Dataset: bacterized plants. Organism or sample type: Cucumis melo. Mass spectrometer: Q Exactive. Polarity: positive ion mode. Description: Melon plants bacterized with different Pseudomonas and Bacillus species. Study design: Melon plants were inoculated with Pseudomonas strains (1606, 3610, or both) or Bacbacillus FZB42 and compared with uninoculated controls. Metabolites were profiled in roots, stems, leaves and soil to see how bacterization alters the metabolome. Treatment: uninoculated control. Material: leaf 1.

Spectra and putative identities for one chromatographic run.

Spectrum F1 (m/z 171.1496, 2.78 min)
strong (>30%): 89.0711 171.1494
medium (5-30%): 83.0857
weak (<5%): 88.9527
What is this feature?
Likely formula C9H18N2O ([M+H]+, ion C9H19N2O+). Estimated probability 0.94.
Fragment ions: 83.0857 = C6H11+ | 89.0711 = C3H9N2O+ | 171.1494 = C9H19N2O+ (precursor)
Structure candidates for C9H18N2O [M+H]+, most likely first: 2-amino-N-cyclohexylpropanamide, CC(N)C(=O)NC1CCCCC1 0.08 | 2-(methylamino)-N-(1-methylcyclopentyl)acetamide, CNCC(=O)NC1(C)CCCC1 0.04 | 1-Cyclohexyl-3-ethylurea, CCNC(=O)NC1CCCCC1 0.04 | something else 0.84

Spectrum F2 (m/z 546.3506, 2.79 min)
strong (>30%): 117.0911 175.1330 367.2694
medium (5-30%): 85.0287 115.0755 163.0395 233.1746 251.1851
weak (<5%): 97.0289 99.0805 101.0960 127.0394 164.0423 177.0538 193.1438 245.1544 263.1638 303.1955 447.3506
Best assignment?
Likely formula C24H48O12 ([M+NH4]+, ion C24H52NO12+). Estimated probability 0.93.
Fragment ions: 85.0287 = C4H5O2+ | 101.0960 = C6H13O+ | 115.0755 = C6H11O2+ | 117.0911 = C6H13O2+ | 163.0395 = C9H7O3+ | 175.1330 = C9H19O3+ | 233.1746 = C12H25O4+ | 251.1851 = C12H27O5+ | 367.2694 = C18H39O7+
Structure candidates for C24H48O12 [M+NH4]+, most likely first: CC(CO)OCC(C)OCC(C)OCC(C)OCC(C)OCC(C)OC1OC(CO)C(O)C(O)C1O (in silico) 0.08 | CC(O)COC(C)COC(C)COC(C)COC(C)COC(C)COC1OC(CO)C(O)C(O)C1O (in silico) 0.08 | something else 0.84

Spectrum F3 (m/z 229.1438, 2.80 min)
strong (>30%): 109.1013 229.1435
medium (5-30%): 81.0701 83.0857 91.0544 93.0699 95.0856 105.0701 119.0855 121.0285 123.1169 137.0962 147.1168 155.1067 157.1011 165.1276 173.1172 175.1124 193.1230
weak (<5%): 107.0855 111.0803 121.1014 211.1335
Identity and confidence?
Likely formula C12H20O4 ([M+H]+, ion C12H21O4+). Estimated probability 0.72.
Fragment ions: 81.0701 = C6H9+ | 83.0857 = C6H11+ | 91.0544 = C7H7+ | 93.0699 = C7H9+ | 95.0856 = C7H11+ | 105.0701 = C8H9+ | 109.1013 = C8H13+ | 119.0855 = C9H11+ | 121.0285 = C7H5O2+ | 123.1169 = C9H15+ | 137.0962 = C9H13O+ | 147.1168 = C11H15+ | 155.1067 = C9H15O2+ | 157.1011 = C12H13+ | 165.1276 = C11H17O+ | 173.1172 = C9H17O3+ | 175.1124 = C12H15O+ | 193.1230 = C12H17O2+ | 229.1435 = C12H21O4+ (precursor)

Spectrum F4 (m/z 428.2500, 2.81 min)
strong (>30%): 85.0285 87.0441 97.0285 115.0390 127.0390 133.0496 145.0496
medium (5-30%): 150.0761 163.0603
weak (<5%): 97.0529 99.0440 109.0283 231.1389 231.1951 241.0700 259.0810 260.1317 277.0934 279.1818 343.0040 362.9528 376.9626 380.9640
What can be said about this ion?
Likely formula C18H34O10 ([M+NH4]+, ion C18H38NO10+). Class: Fatty Acyls. Estimated probability 0.98.
Fragment ions: 85.0285 = C4H5O2+ | 87.0441 = C4H7O2+ | 97.0285 = C5H5O2+ | 115.0390 = C5H7O3+ | 127.0390 = C6H7O3+ | 133.0496 = C5H9O4+ | 145.0496 = C6H9O4+ | 150.0761 = C5H12NO4+ | 163.0603 = C6H11O5+ | 231.1389 = C15H19O2+

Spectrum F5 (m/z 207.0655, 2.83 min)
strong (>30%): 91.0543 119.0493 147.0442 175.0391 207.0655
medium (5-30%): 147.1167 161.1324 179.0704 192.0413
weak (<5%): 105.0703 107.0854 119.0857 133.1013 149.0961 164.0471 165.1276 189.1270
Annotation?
Ion formula C11H11O4+; adduct and structure open. May be an in-source fragment. Estimated probability 1.00.
Fragment ions: 91.0543 = C7H7+ | 107.0854 = C8H11+ | 119.0493 = C8H7O+ | 147.0442 = C9H7O2+ | 175.0391 = C10H7O3+ | 179.0704 = C10H11O3+ | 207.0655 = C11H11O4+ (precursor)

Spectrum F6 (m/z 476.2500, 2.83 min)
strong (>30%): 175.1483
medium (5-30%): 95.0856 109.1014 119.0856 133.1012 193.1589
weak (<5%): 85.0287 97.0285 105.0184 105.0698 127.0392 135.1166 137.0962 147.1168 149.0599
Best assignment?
Likely formula C22H34O10 ([M+NH4]+, ion C22H38NO10+). Estimated probability 0.96.
Fragment ions: 95.0856 = C7H11+ | 109.1014 = C8H13+ | 119.0856 = C9H11+ | 133.1012 = C10H13+ | 135.1166 = C10H15+ | 175.1483 = C13H19+ | 193.1589 = C13H21O+
Structure candidates for C22H34O10 [M+NH4]+, most likely first: CC1=CC(=O)CC(C)(C)C1CCC(C)OC1OC(COC(=O)CC(=O)O)C(O)C(O)C1O 0.26 | something else 0.74

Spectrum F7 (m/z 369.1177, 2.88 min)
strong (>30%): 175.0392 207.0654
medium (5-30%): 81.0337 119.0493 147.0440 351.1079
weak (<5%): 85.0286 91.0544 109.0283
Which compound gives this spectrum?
Ion formula C17H21O9+; adduct and structure open. Class: Cinnamic acids and derivatives. Estimated probability 1.00.
Fragment ions: 81.0337 = C5H5O+ | 119.0493 = C8H7O+ | 147.0440 = C9H7O2+ | 175.0392 = C10H7O3+ | 207.0654 = C11H11O4+ | 351.1079 = C17H19O8+

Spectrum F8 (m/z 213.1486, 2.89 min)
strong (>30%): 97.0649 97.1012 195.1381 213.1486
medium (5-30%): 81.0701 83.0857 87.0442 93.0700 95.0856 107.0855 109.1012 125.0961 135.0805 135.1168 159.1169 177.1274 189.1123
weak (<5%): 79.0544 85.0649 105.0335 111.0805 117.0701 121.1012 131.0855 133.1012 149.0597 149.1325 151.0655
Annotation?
Ion formula C12H21O3+; adduct and structure open. Estimated probability 1.00.
Fragment ions: 79.0544 = C6H7+ | 81.0701 = C6H9+ | 83.0857 = C6H11+ | 85.0649 = C5H9O+ | 87.0442 = C4H7O2+ | 93.0700 = C7H9+ | 95.0856 = C7H11+ | 97.0649 = C6H9O+ | 97.1012 = C7H13+ | 107.0855 = C8H11+ | 109.1012 = C8H13+ | 111.0805 = C7H11O+ | 125.0961 = C8H13O+ | 133.1012 = C10H13+ | 135.0805 = C9H11O+ | 135.1168 = C10H15+ | 149.1325 = C11H17+ | 159.1169 = C12H15+ | 177.1274 = C12H17O+ | 195.1381 = C12H19O2+ | 213.1486 = C12H21O3+ (precursor)

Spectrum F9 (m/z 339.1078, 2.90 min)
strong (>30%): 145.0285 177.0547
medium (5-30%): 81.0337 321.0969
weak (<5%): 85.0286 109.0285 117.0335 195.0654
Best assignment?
Ion formula C16H19O8+; adduct and structure open. Estimated probability 1.00.
Fragment ions: 81.0337 = C5H5O+ | 109.0285 = C6H5O2+ | 117.0335 = C8H5O+ | 145.0285 = C9H5O2+ | 177.0547 = C10H9O3+ | 321.0969 = C16H17O7+

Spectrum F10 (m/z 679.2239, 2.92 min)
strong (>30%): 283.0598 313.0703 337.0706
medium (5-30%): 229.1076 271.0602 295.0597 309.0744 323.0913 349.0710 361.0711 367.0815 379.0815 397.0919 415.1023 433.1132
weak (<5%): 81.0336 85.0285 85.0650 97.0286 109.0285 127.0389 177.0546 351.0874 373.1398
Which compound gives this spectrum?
Likely formula C32H38O16 ([M+H]+, ion C32H39O16+). Estimated probability 0.99.
Fragment ions: 81.0336 = C5H5O+ | 109.0285 = C6H5O2+ | 229.1076 = C11H17O5+ | 271.0602 = C15H11O5+ | 283.0598 = C16H11O5+ | 295.0597 = C17H11O5+ | 313.0703 = C17H13O6+ | 323.0913 = C19H15O5+ | 337.0706 = C19H13O6+ | 349.0710 = C20H13O6+ | 361.0711 = C21H13O6+ | 367.0815 = C20H15O7+ | 379.0815 = C21H15O7+ | 397.0919 = C21H17O8+ | 415.1023 = C21H19O9+ | 433.1132 = C21H21O10+

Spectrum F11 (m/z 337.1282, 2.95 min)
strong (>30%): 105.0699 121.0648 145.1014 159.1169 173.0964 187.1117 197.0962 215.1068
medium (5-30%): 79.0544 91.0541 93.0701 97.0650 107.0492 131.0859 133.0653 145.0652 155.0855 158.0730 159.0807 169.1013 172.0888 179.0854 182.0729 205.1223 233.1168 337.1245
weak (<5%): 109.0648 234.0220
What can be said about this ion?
Likely formula C17H20O7 ([M+H]+, ion C17H21O7+). Estimated probability 0.81.
Fragment ions: 79.0544 = C6H7+ | 91.0541 = C7H7+ | 93.0701 = C7H9+ | 97.0650 = C6H9O+ | 105.0699 = C8H9+ | 107.0492 = C7H7O+ | 109.0648 = C7H9O+ | 121.0648 = C8H9O+ | 131.0859 = C10H11+ | 133.0653 = C9H9O+ | 145.0652 = C10H9O+ | 145.1014 = C11H13+ | 155.0855 = C12H11+ | 158.0730 = C11H10O+• | 159.0807 = C11H11O+ | 159.1169 = C12H15+ | 169.1013 = C13H13+ | 173.0964 = C12H13O+ | 179.0854 = C14H11+ | 187.1117 = C13H15O+ | 197.0962 = C14H13O+ | 205.1223 = C13H17O2+ | 215.1068 = C14H15O2+ | 233.1168 = C14H17O3+ | 337.1245 = C17H21O7+ (precursor)

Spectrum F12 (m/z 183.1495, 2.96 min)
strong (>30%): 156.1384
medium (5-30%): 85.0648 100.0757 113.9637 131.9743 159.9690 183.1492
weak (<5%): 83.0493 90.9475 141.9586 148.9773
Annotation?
Likely formula C10H18N2O ([M+H]+, ion C10H19N2O+). Estimated probability 0.94.
Fragment ions: 85.0648 = C5H9O+ | 100.0757 = C5H10NO+ | 156.1384 = C9H18NO+ | 183.1492 = C10H19N2O+ (precursor)

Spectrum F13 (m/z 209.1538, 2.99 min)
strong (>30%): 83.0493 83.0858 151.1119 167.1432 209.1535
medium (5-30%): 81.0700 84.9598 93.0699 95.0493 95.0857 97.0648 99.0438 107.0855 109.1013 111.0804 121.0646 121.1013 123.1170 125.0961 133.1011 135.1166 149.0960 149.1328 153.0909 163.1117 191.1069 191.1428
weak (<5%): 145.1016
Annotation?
Ion formula C13H21O2+; adduct and structure open. Estimated probability 1.00.
Fragment ions: 81.0700 = C6H9+ | 83.0493 = C5H7O+ | 83.0858 = C6H11+ | 93.0699 = C7H9+ | 95.0493 = C6H7O+ | 95.0857 = C7H11+ | 97.0648 = C6H9O+ | 99.0438 = C5H7O2+ | 107.0855 = C8H11+ | 109.1013 = C8H13+ | 111.0804 = C7H11O+ | 121.0646 = C8H9O+ | 121.1013 = C9H13+ | 123.1170 = C9H15+ | 125.0961 = C8H13O+ | 133.1011 = C10H13+ | 135.1166 = C10H15+ | 149.0960 = C10H13O+ | 149.1328 = C11H17+ | 151.1119 = C10H15O+ | 153.0909 = C9H13O2+ | 163.1117 = C11H15O+ | 167.1432 = C11H19O+ | 191.1428 = C13H19O+ | 209.1535 = C13H21O2+ (precursor)

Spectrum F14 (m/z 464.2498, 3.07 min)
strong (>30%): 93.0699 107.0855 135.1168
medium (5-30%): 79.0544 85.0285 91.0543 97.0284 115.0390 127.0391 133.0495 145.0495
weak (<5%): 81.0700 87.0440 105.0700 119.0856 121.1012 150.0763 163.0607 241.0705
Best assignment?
C21H34O10, [M+NH4]+: CC1(C)C2CC=C(COC3OC(COC4OCC(O)(CO)C4O)C(O)C(O)C3O)C1C2 or an isomer (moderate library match). The spectrum does not separate it from [(1S,5R)-6,6-Dimethylbicyclo[3.1.1]hept-2-en-2-yl]methyl 6-O-alpha-L-arabinopyranosyl-beta-D-glucopyranoside (CC1(C)C2CC=C(COC3OC(COC4OCC(O)C(O)C4O)C(O)C(O)C3O)C1C2).
Fragment ions: 79.0544 = C6H7+ | 85.0285 = C4H5O2+ | 87.0440 = C4H7O2+ | 91.0543 = C7H7+ | 93.0699 = C7H9+ | 97.0284 = C5H5O2+ | 105.0700 = C8H9+ | 107.0855 = C8H11+ | 115.0390 = C5H7O3+ | 119.0856 = C9H11+ | 127.0391 = C6H7O3+ | 133.0495 = C5H9O4+ | 135.1168 = C10H15+ | 145.0495 = C6H9O4+ | 150.0763 = C5H12NO4+ | 163.0607 = C6H11O5+ | 241.0705 = C11H13O6+

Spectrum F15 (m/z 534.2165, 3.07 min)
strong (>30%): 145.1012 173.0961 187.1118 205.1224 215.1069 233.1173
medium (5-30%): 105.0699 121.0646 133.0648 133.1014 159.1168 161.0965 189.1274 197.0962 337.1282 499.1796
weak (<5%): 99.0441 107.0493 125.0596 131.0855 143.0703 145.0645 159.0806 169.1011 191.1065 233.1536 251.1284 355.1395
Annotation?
Likely formula C23H32O13 ([M+NH4]+, ion C23H36NO13+). Estimated probability 0.99.
Fragment ions: 105.0699 = C8H9+ | 121.0646 = C8H9O+ | 133.0648 = C9H9O+ | 133.1014 = C10H13+ | 145.1012 = C11H13+ | 159.0806 = C11H11O+ | 159.1168 = C12H15+ | 161.0965 = C11H13O+ | 169.1011 = C13H13+ | 173.0961 = C12H13O+ | 187.1118 = C13H15O+ | 189.1274 = C13H17O+ | 197.0962 = C14H13O+ | 205.1224 = C13H17O2+ | 215.1069 = C14H15O2+ | 233.1173 = C14H17O3+ | 251.1284 = C14H19O4+ | 337.1282 = C17H21O7+ | 355.1395 = C17H23O8+ | 499.1796 = C23H31O12+

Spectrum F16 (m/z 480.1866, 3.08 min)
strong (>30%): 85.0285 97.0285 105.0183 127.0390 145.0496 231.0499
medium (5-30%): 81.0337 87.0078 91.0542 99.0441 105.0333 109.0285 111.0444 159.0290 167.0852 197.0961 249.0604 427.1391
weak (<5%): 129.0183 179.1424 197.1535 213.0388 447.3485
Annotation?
Likely formula C23H26O10 ([M+NH4]+, ion C23H30NO10+). Estimated probability 0.97.
Fragment ions: 81.0337 = C5H5O+ | 85.0285 = C4H5O2+ | 87.0078 = C3H3O3+ | 91.0542 = C7H7+ | 97.0285 = C5H5O2+ | 99.0441 = C5H7O2+ | 105.0183 = C3H5O4+ | 105.0333 = C7H5O+ | 109.0285 = C6H5O2+ | 111.0444 = C6H7O2+ | 127.0390 = C6H7O3+ | 145.0496 = C6H9O4+ | 159.0290 = C6H7O5+ | 167.0852 = C13H11+ | 197.0961 = C14H13O+ | 197.1535 = C12H21O2+ | 213.0388 = C9H9O6+ | 231.0499 = C9H11O7+ | 249.0604 = C9H13O8+ | 427.1391 = C23H23O8+
Structure candidates for C23H26O10 [M+NH4]+, most likely first: O=C(O)CC(=O)OCC1OC(OC(c2ccccc2)C(O)c2ccccc2)C(O)C(O)C1O (in silico) 0.16 | something else 0.84

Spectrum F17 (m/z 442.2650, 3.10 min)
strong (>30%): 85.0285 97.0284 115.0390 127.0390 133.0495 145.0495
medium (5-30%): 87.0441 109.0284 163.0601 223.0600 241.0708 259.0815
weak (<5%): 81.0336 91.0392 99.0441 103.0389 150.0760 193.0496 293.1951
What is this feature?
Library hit: 2-octoxy-6-[[(2S,3R,4S,5R)-3,4,5-trihydroxyoxan-2-yl]oxymethyl]oxane-3,4,5-triol; C19H36O10; [M+NH4]+; CCCCCCCCOC1OC(COC2OCC(O)C(O)C2O)C(O)C(O)C1O. Stereochemistry is not determined.
Fragment ions: 85.0285 = C4H5O2+ | 87.0441 = C4H7O2+ | 91.0392 = C3H7O3+ | 97.0284 = C5H5O2+ | 99.0441 = C5H7O2+ | 103.0389 = C4H7O3+ | 109.0284 = C6H5O2+ | 115.0390 = C5H7O3+ | 127.0390 = C6H7O3+ | 133.0495 = C5H9O4+ | 145.0495 = C6H9O4+ | 150.0760 = C5H12NO4+ | 163.0601 = C6H11O5+ | 193.0496 = C10H9O4+ | 223.0600 = C11H11O5+ | 241.0708 = C11H13O6+ | 293.1951 = C14H29O6+

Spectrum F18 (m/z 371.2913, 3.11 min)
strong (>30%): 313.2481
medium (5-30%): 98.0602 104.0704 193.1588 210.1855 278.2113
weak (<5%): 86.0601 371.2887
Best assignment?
Tentative composition C20H39N2O4+. Estimated probability 0.61.
Fragment ions: 98.0602 = C5H8NO+ | 104.0704 = C4H10NO2+ | 193.1588 = C13H21O+ | 210.1855 = C13H24NO+ | 278.2113 = C17H28NO2+ | 313.2481 = C17H33N2O3+ | 371.2887 = C20H39N2O4+ (precursor)

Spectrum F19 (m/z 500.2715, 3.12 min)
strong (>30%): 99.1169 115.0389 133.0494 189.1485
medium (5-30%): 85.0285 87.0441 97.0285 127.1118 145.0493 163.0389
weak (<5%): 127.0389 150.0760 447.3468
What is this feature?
Likely formula C21H38O12 ([M+NH4]+, ion C21H42NO12+). Class: Fatty Acyls. Estimated probability 0.93.
Fragment ions: 85.0285 = C4H5O2+ | 87.0441 = C4H7O2+ | 97.0285 = C5H5O2+ | 99.1169 = C7H15+ | 115.0389 = C5H7O3+ | 127.0389 = C6H7O3+ | 127.1118 = C8H15O+ | 133.0494 = C5H9O4+ | 145.0493 = C6H9O4+ | 163.0389 = C9H7O3+ | 189.1485 = C10H21O3+

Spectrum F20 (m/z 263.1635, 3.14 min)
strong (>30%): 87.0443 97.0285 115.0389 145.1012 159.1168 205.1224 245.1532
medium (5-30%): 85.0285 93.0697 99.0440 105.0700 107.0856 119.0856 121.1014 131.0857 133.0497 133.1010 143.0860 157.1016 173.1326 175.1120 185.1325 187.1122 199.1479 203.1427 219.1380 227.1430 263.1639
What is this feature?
Ion formula C16H23O3+; adduct and structure open. Estimated probability 0.99.
Fragment ions: 85.0285 = C4H5O2+ | 87.0443 = C4H7O2+ | 93.0697 = C7H9+ | 97.0285 = C5H5O2+ | 99.0440 = C5H7O2+ | 105.0700 = C8H9+ | 107.0856 = C8H11+ | 115.0389 = C5H7O3+ | 119.0856 = C9H11+ | 121.1014 = C9H13+ | 131.0857 = C10H11+ | 133.1010 = C10H13+ | 143.0860 = C11H11+ | 145.1012 = C11H13+ | 157.1016 = C12H13+ | 159.1168 = C12H15+ | 173.1326 = C13H17+ | 175.1120 = C12H15O+ | 185.1325 = C14H17+ | 187.1122 = C13H15O+ | 199.1479 = C15H19+ | 203.1427 = C14H19O+ | 205.1224 = C13H17O2+ | 219.1380 = C14H19O2+ | 227.1430 = C16H19O+ | 245.1532 = C16H21O2+ | 263.1639 = C16H23O3+ (precursor)

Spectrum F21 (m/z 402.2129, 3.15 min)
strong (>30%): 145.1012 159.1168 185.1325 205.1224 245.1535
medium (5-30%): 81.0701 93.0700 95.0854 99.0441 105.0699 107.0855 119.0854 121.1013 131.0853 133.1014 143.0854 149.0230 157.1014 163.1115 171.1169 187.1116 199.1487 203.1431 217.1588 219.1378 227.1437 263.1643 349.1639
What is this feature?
Likely formula C19H28O8 ([M+NH4]+, ion C19H32NO8+). Estimated probability 0.97.
Fragment ions: 81.0701 = C6H9+ | 93.0700 = C7H9+ | 95.0854 = C7H11+ | 99.0441 = C5H7O2+ | 105.0699 = C8H9+ | 107.0855 = C8H11+ | 119.0854 = C9H11+ | 121.1013 = C9H13+ | 131.0853 = C10H11+ | 133.1014 = C10H13+ | 143.0854 = C11H11+ | 145.1012 = C11H13+ | 149.0230 = C8H5O3+ | 157.1014 = C12H13+ | 159.1168 = C12H15+ | 163.1115 = C11H15O+ | 171.1169 = C13H15+ | 185.1325 = C14H17+ | 187.1116 = C13H15O+ | 199.1487 = C15H19+ | 203.1431 = C14H19O+ | 205.1224 = C13H17O2+ | 217.1588 = C15H21O+ | 219.1378 = C14H19O2+ | 227.1437 = C16H19O+ | 245.1535 = C16H21O2+ | 263.1643 = C16H23O3+ | 349.1639 = C19H25O6+

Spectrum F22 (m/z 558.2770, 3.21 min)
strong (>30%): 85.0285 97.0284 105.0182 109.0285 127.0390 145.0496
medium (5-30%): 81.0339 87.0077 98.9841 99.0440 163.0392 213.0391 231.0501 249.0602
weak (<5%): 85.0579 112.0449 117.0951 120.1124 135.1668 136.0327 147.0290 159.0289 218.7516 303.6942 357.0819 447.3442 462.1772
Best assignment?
Likely formula C23H40O14 ([M+NH4]+, ion C23H44NO14+). Estimated probability 0.97.
Fragment ions: 81.0339 = C5H5O+ | 85.0285 = C4H5O2+ | 87.0077 = C3H3O3+ | 97.0284 = C5H5O2+ | 99.0440 = C5H7O2+ | 105.0182 = C3H5O4+ | 109.0285 = C6H5O2+ | 127.0390 = C6H7O3+ | 145.0496 = C6H9O4+ | 159.0289 = C6H7O5+ | 163.0392 = C9H7O3+ | 213.0391 = C9H9O6+ | 231.0501 = C9H11O7+ | 249.0602 = C9H13O8+
